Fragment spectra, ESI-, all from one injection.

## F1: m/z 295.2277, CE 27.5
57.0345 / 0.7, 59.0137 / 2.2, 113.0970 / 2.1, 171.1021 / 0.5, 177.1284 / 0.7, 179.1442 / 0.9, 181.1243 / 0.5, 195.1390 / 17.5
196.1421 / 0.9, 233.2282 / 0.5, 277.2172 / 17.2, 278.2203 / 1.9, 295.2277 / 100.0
The ion is C18H31O3-. Class: Fatty Acyls.
Assigned peaks: m/z 295.2277 precursor; m/z 277.2172 C18H29O2- (loss of H2O); m/z 195.1390 C12H19O2-; m/z 179.1442 C12H19O-; m/z 113.0970 C7H13O-; m/z 59.0137 C2H3O2-

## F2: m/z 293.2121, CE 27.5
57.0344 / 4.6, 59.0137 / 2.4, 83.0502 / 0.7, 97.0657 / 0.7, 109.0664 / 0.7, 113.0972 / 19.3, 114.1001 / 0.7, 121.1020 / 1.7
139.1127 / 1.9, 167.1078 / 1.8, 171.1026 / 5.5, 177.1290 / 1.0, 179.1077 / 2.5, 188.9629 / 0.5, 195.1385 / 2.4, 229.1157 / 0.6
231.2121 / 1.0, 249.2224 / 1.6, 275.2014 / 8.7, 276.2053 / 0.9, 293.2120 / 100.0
The ion is C18H29O3-. Class: Fatty Acyls.
Assigned peaks: m/z 293.2120 precursor; m/z 249.2224 C17H29O- (loss of CO2); m/z 231.2121 C17H27- (loss of CH2O3); m/z 179.1077 C11H15O2-; m/z 177.1290 C12H17O-; m/z 171.1026 C9H15O3-; m/z 167.1078 C10H15O2-; m/z 139.1127 C9H15O-; m/z 121.1020 C9H13-; m/z 113.0972 C7H13O-; m/z 59.0137 C2H3O2-; m/z 57.0344 C3H5O-

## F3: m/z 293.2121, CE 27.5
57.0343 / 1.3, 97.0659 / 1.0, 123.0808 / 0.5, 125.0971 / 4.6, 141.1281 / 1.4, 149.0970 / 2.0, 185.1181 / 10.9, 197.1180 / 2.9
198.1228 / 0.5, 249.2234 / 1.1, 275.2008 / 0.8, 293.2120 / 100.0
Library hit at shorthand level: FA 18:3;O | C18H30O3 | [M-H]-. Belongs to fatty acid.
Assigned peaks: m/z 293.2120 precursor; m/z 249.2234 C17H29O- (loss of CO2); m/z 197.1180 C11H17O3- (loss of C7H12); m/z 185.1181 C10H17O3-; m/z 149.0970 C10H13O-; m/z 141.1281 C9H17O-; m/z 125.0971 C8H13O-

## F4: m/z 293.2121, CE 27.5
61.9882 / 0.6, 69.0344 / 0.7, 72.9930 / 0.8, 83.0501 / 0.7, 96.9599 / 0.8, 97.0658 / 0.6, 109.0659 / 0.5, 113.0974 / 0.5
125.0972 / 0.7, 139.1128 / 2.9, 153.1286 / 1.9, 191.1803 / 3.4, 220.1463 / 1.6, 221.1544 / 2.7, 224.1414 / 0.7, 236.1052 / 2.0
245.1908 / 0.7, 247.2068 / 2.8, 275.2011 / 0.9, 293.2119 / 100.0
The ion is C18H29O3-. Class: Fatty Acyls.
Assigned peaks: m/z 293.2119 precursor; m/z 247.2068 C17H27O- (loss of CH2O2); m/z 221.1544 C14H21O2- (loss of C4H8O); m/z 191.1803 C14H23-; m/z 153.1286 C10H17O-; m/z 139.1128 C9H15O-; m/z 125.0972 C8H13O-; m/z 113.0974 C7H13O-; m/z 109.0659 C7H9O-; m/z 97.0658 C6H9O-; m/z 83.0501 C5H7O-; m/z 72.9930 C2HO3-; m/z 69.0344 C4H5O-

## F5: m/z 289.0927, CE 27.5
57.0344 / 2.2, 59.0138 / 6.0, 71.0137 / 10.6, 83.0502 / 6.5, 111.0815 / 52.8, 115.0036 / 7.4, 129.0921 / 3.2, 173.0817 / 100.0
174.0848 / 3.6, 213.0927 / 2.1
C12H17O8-; most likely C12H18O8 as [M-H]-. No structure assigned. Class: Hydroxy acids and derivatives.
Structure candidates for C12H18O8 [M-H]-, most likely first: O=C(O)CCCCCCC(=O)OC(CC(=O)O)C(=O)O (in silico), p=17%; other, p=83%
Assigned peaks: m/z 173.0817 C8H13O4-; m/z 115.0036 C4H3O4-; m/z 111.0815 C7H11O-; m/z 83.0502 C5H7O-; m/z 71.0137 C3H3O2-; m/z 59.0138 C2H3O2-

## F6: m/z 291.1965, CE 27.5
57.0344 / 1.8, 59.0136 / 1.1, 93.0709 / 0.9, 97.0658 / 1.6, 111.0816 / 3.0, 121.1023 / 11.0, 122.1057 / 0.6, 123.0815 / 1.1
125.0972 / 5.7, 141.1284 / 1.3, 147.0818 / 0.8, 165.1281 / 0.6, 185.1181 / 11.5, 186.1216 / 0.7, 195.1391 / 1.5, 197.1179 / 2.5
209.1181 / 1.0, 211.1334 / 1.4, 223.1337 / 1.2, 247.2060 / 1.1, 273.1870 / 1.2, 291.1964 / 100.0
The ion is C18H27O3-. Class: Fatty Acyls.
Assigned peaks: m/z 291.1964 precursor; m/z 273.1870 C18H25O2- (loss of H2O); m/z 223.1337 C13H19O3- (loss of C5H8); m/z 209.1181 C12H17O3- (loss of C6H10); m/z 197.1179 C11H17O3- (loss of C7H10); m/z 195.1391 C12H19O2- (loss of C6H8O); m/z 185.1181 C10H17O3-; m/z 165.1281 C11H17O-; m/z 147.0818 C10H11O-; m/z 141.1284 C9H17O-; m/z 125.0972 C8H13O-; m/z 123.0815 C8H11O-; m/z 121.1023 C9H13-; m/z 111.0816 C7H11O-; m/z 97.0658 C6H9O-; m/z 93.0709 C7H9-; m/z 59.0136 C2H3O2-; m/z 57.0344 C3H5O-

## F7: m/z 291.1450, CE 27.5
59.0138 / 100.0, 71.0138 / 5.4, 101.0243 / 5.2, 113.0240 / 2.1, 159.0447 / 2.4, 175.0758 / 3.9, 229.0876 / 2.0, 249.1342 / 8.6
C13H23O7-; most likely C13H24O7 as [M-H]-. No structure assigned. Class: Fatty Acyls.
Assigned peaks: m/z 249.1342 C11H21O6- (loss of C2H2O); m/z 101.0243 C4H5O3-; m/z 71.0138 C3H3O2-; m/z 59.0138 C2H3O2-

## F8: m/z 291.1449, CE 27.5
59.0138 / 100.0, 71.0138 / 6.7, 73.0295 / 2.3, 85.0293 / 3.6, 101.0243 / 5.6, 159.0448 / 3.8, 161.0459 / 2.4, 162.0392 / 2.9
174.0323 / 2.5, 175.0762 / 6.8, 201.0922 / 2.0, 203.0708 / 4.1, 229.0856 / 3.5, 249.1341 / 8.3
C13H23O7-; most likely C13H24O7 as [M-H]-. No structure assigned. Class: Fatty Acyls.
Assigned peaks: m/z 249.1341 C11H21O6- (loss of C2H2O); m/z 175.0762 C11H11O2-; m/z 101.0243 C4H5O3-; m/z 71.0138 C3H3O2-; m/z 59.0138 C2H3O2-

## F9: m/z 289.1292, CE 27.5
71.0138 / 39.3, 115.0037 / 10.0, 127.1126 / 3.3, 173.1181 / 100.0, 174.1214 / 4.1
C13H21O7-; most likely C13H22O7 as [M-H]-. No structure assigned. Class: Hydroxy acids and derivatives.
Assigned peaks: m/z 173.1181 C9H17O3-; m/z 115.0037 C4H3O4-; m/z 71.0138 C3H3O2-

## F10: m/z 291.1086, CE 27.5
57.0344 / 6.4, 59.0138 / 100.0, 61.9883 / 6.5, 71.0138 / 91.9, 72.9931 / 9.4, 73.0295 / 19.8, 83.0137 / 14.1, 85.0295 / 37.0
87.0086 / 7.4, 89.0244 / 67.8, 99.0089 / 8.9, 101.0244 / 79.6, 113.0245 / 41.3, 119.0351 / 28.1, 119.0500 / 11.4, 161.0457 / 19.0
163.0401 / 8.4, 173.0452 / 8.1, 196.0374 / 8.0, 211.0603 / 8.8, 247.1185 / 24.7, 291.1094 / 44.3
C12H19O8-; most likely C12H20O8 as [M-H]-. No structure assigned. Class: Fatty Acyls.
Structure candidates for C12H20O8 [M-H]-, most likely first: CC(=CCCOC1OC(CO)C(O)C(O)C1O)C(=O)O, p=6%; O=C(O)CC=CCCOC1OC(CO)C(O)C(O)C1O (in silico), p=4%; other, p=90%
Assigned peaks: m/z 291.1094 precursor; m/z 247.1185 C11H19O6- (loss of CO2); m/z 173.0452 C7H9O5-; m/z 163.0401 C9H7O3-; m/z 161.0457 C6H9O5-; m/z 119.0500 C8H7O-; m/z 119.0351 C4H7O4-; m/z 113.0245 C5H5O3-; m/z 101.0244 C4H5O3-; m/z 99.0089 C4H3O3-; m/z 89.0244 C3H5O3-; m/z 87.0086 C3H3O3-; m/z 85.0295 C4H5O2-; m/z 83.0137 C4H3O2-; m/z 73.0295 C3H5O2-; m/z 72.9931 C2HO3-; m/z 71.0138 C3H3O2-; m/z 59.0138 C2H3O2-; m/z 57.0344 C3H5O-

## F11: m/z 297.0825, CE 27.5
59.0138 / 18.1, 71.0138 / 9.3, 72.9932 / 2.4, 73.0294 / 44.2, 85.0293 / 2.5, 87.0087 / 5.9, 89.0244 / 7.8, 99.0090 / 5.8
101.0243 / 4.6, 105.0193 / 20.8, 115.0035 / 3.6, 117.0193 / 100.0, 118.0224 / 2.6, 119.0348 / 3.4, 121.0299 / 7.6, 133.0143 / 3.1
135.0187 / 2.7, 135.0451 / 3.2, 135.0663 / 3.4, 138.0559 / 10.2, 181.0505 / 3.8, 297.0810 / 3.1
The ion is C10H17O10-.
Assigned peaks: m/z 297.0810 precursor; m/z 121.0299 C7H5O2-; m/z 117.0193 C4H5O4-; m/z 105.0193 C3H5O4-; m/z 101.0243 C4H5O3-; m/z 99.0090 C4H3O3-; m/z 89.0244 C3H5O3-; m/z 87.0087 C3H3O3-; m/z 73.0294 C3H5O2-; m/z 71.0138 C3H3O2-; m/z 59.0138 C2H3O2-

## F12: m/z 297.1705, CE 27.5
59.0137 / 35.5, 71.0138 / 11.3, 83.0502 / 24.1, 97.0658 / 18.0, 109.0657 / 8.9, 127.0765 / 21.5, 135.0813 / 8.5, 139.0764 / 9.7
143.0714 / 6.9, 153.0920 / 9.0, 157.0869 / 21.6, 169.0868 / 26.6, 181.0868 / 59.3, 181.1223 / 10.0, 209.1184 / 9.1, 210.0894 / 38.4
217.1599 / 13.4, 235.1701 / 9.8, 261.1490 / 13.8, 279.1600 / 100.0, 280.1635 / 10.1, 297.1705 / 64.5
C16H25O5-; most likely C16H26O5 as [M-H]-. No structure assigned.
Assigned peaks: m/z 297.1705 precursor; m/z 279.1600 C16H23O4- (loss of H2O); m/z 235.1701 C15H23O2- (loss of CH2O3); m/z 217.1599 C15H21O- (loss of CH4O4); m/z 210.0894 C11H14O4-•; m/z 209.1184 C12H17O3- (loss of C4H8O2); m/z 181.0868 C10H13O3-; m/z 169.0868 C9H13O3-; m/z 157.0869 C8H13O3-; m/z 153.0920 C9H13O2-; m/z 143.0714 C7H11O3-; m/z 139.0764 C8H11O2-; m/z 135.0813 C9H11O-; m/z 127.0765 C7H11O2-; m/z 109.0657 C7H9O-; m/z 97.0658 C6H9O-; m/z 83.0502 C5H7O-; m/z 71.0138 C3H3O2-; m/z 59.0137 C2H3O2-

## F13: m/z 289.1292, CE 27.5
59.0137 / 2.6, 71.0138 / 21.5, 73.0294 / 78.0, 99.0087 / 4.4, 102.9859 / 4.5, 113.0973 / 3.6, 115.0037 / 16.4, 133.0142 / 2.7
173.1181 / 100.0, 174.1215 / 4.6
C13H21O7-; most likely C13H22O7 as [M-H]-. No structure assigned.
Assigned peaks: m/z 173.1181 C9H17O3-; m/z 115.0037 C4H3O4-; m/z 99.0087 C4H3O3-; m/z 73.0294 C3H5O2-; m/z 71.0138 C3H3O2-

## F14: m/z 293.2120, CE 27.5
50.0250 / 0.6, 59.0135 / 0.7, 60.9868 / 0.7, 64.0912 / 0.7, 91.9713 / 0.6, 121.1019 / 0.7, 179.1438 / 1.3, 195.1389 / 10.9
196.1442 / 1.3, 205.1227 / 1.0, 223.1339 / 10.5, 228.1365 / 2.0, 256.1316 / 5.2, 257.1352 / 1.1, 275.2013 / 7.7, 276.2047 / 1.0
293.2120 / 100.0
Lipid FA 18:3;O (C18H30O3, [M-H]-), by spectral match. Compound class: fatty acid.
Assigned peaks: m/z 293.2120 precursor; m/z 223.1339 C13H19O3- (loss of C5H10); m/z 195.1389 C12H19O2- (loss of C6H10O); m/z 179.1438 C12H19O-; m/z 59.0135 C2H3O2-

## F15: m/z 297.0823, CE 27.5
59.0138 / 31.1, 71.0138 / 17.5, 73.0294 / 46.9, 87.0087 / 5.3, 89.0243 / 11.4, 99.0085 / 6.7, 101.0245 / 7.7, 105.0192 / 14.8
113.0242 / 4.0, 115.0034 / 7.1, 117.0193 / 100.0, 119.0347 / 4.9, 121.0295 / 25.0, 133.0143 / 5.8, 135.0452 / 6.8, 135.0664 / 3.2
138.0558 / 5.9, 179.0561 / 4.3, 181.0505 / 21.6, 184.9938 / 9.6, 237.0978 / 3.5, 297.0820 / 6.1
C10H17O10-; most likely C10H18O10 as [M-H]-. No structure assigned.
Structure candidates for C10H18O10 [M-H]-, most likely first: O=C(O)CCC(=O)OC(O)C(O)C(O)C(O)C(O)CO, p=32%; other, p=68%
Assigned peaks: m/z 297.0820 precursor; m/z 184.9938 C3H5O9-; m/z 181.0505 C9H9O4-; m/z 179.0561 C6H11O6-; m/z 135.0452 C8H7O2-; m/z 133.0143 C4H5O5-; m/z 121.0295 C7H5O2-; m/z 119.0347 C4H7O4-; m/z 117.0193 C4H5O4-; m/z 115.0034 C4H3O4-; m/z 113.0242 C5H5O3-; m/z 105.0192 C3H5O4-; m/z 101.0245 C4H5O3-; m/z 99.0085 C4H3O3-; m/z 89.0243 C3H5O3-; m/z 87.0087 C3H3O3-; m/z 73.0294 C3H5O2-; m/z 71.0138 C3H3O2-; m/z 59.0138 C2H3O2-

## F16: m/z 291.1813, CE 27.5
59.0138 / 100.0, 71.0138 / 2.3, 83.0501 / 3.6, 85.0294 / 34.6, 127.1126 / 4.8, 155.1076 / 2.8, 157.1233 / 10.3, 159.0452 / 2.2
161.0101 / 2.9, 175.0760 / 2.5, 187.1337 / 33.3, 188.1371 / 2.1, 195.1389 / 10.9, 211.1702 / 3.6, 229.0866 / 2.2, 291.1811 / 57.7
C14H27O6-; most likely C14H28O6 as [M-H]-. No structure assigned.
Assigned peaks: m/z 291.1811 precursor; m/z 195.1389 C12H19O2- (loss of C2H8O4); m/z 187.1337 C10H19O3-; m/z 157.1233 C9H17O2-; m/z 127.1126 C8H15O-; m/z 85.0294 C4H5O2-; m/z 59.0138 C2H3O2-

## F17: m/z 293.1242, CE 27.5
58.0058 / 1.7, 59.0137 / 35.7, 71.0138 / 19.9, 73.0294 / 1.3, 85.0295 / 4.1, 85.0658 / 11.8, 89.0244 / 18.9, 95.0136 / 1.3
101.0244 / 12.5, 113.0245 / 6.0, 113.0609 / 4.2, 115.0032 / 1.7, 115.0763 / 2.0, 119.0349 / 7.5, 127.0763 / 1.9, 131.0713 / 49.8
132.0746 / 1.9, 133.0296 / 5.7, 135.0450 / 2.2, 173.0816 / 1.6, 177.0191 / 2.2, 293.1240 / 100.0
C12H21O8-; most likely C12H22O8 as [M-H]-. No structure assigned.
Assigned peaks: m/z 293.1240 precursor; m/z 177.0191 C9H5O4-; m/z 135.0450 C8H7O2-; m/z 133.0296 C8H5O2-; m/z 131.0713 C6H11O3-; m/z 119.0349 C4H7O4-; m/z 115.0763 C6H11O2-; m/z 113.0609 C6H9O2-; m/z 113.0245 C5H5O3-; m/z 101.0244 C4H5O3-; m/z 89.0244 C3H5O3-; m/z 85.0658 C5H9O-; m/z 85.0295 C4H5O2-; m/z 71.0138 C3H3O2-; m/z 59.0137 C2H3O2-

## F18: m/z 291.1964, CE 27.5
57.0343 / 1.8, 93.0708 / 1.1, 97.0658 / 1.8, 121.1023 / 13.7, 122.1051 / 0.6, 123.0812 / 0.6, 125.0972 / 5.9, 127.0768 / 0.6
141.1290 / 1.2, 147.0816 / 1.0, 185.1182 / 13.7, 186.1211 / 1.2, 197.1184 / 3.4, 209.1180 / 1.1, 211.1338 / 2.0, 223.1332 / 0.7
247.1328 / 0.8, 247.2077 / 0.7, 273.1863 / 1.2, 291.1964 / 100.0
The ion is C18H27O3-. Class: Fatty Acyls.
Assigned peaks: m/z 291.1964 precursor; m/z 273.1863 C18H25O2- (loss of H2O); m/z 247.2077 C17H27O- (loss of CO2); m/z 211.1338 C12H19O3- (loss of C6H8); m/z 209.1180 C12H17O3- (loss of C6H10); m/z 197.1184 C11H17O3- (loss of C7H10); m/z 185.1182 C10H17O3-; m/z 147.0816 C10H11O-; m/z 141.1290 C9H17O-; m/z 127.0768 C7H11O2-; m/z 125.0972 C8H13O-; m/z 123.0812 C8H11O-; m/z 121.1023 C9H13-; m/z 97.0658 C6H9O-; m/z 93.0708 C7H9-; m/z 57.0343 C3H5O-

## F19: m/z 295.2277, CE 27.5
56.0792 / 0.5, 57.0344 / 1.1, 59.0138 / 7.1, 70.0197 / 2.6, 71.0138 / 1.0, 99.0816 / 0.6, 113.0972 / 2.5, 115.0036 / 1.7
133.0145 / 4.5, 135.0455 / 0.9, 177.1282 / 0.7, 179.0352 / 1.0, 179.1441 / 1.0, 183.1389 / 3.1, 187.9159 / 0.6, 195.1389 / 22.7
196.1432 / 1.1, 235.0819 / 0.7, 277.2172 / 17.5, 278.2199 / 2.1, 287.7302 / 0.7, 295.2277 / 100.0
The ion is C18H31O3-. Class: Fatty Acyls.
Assigned peaks: m/z 295.2277 precursor; m/z 277.2172 C18H29O2- (loss of H2O); m/z 195.1389 C12H19O2-; m/z 183.1389 C11H19O2-; m/z 179.1441 C12H19O-; m/z 113.0972 C7H13O-; m/z 71.0138 C3H3O2-; m/z 59.0138 C2H3O2-; m/z 57.0344 C3H5O-

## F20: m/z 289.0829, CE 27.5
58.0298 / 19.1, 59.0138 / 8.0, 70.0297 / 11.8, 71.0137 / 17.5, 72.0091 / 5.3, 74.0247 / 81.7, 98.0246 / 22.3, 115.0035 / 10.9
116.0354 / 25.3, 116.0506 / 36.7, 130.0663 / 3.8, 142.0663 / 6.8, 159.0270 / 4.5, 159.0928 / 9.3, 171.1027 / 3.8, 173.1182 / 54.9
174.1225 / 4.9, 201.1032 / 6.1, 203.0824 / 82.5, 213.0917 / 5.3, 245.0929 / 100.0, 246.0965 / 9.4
C14H13N2O5-; most likely C14H14N2O5 as [M-H]-. No structure assigned. Class: Carboxylic acids and derivatives.
Structure candidates for C14H14N2O5 [M-H]-, most likely first: Malonyltryptophan, O=C(O)CC(=O)NC(Cc1c[nH]c2ccccc12)C(=O)O, p=16%; other, p=84%
Assigned peaks: m/z 245.0929 C13H13N2O3- (loss of CO2); m/z 203.0824 C11H11N2O2- (loss of C3H2O3); m/z 201.1032 C12H13N2O- (loss of C2O4); m/z 159.0928 C10H11N2-; m/z 142.0663 C10H8N-; m/z 116.0506 C8H6N-; m/z 116.0354 C4H6NO3-; m/z 115.0035 C4H3O4-; m/z 98.0246 C4H4NO2-; m/z 74.0247 C2H4NO2-; m/z 72.0091 C2H2NO2-; m/z 71.0137 C3H3O2-; m/z 70.0297 C3H4NO-; m/z 59.0138 C2H3O2-; m/z 58.0298 C2H4NO-

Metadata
Species named by the depositors: Solanum nigrum
Instrument: Q Exactive
Data set: Reference metabolome of Solanum nigrum, several tissues, redundant spectra removed
